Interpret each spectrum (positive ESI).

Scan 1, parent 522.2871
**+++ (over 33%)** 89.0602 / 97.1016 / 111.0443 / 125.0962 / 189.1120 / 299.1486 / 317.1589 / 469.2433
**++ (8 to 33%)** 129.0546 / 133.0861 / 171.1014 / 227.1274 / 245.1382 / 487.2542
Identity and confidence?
The ion is C22H45NNaO11+. This ion alone may not settle the call. Observed at 227 s.
Peak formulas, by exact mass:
- 89.0602 C4H9O2+
- 97.1016 C7H13+
- 111.0443 C6H7O2+
- 125.0962 C8H13O+
- 129.0546 C6H9O3+
- 171.1014 C9H15O3+
- 189.1120 C9H17O4+
- 227.1274 C12H19O4+
- 245.1382 C12H21O5+

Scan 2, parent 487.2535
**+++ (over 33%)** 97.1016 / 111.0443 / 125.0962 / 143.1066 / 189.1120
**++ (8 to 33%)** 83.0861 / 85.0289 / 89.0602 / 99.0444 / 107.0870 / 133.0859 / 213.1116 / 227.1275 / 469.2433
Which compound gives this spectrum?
Tentative composition C24H39O10+. Observed at 235 s.
Peak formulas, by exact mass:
- 83.0861 C6H11+
- 85.0289 C4H5O2+
- 89.0602 C4H9O2+
- 97.1016 C7H13+
- 99.0444 C5H7O2+
- 111.0443 C6H7O2+
- 125.0962 C8H13O+
- 143.1066 C8H15O2+
- 189.1120 C9H17O4+
- 213.1116 C11H17O4+
- 227.1275 C12H19O4+
- 469.2433 C24H37O9+

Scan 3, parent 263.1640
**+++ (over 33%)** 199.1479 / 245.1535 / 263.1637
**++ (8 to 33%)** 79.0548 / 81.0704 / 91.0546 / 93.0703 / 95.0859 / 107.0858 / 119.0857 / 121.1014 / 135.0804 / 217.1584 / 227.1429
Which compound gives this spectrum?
The ion is C16H23O3+. Observed at 236 s.
Peak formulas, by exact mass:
- 79.0548 C6H7+
- 81.0704 C6H9+
- 91.0546 C7H7+
- 93.0703 C7H9+
- 95.0859 C7H11+
- 107.0858 C8H11+
- 119.0857 C9H11+
- 121.1014 C9H13+
- 135.0804 C9H11O+
- 199.1479 C15H19+
- 217.1584 C15H21O+
- 227.1429 C16H19O+
- 245.1535 C16H21O2+
- 263.1637 C16H23O3+ (precursor)

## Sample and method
Listed for the study as a whole: Homo sapiens, environmental samples
Instrument: Orbitrap (Q-Exactive)
Preparation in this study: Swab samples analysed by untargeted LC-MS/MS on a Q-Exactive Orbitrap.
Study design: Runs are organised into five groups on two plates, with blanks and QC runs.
Sample metadata: material: swab
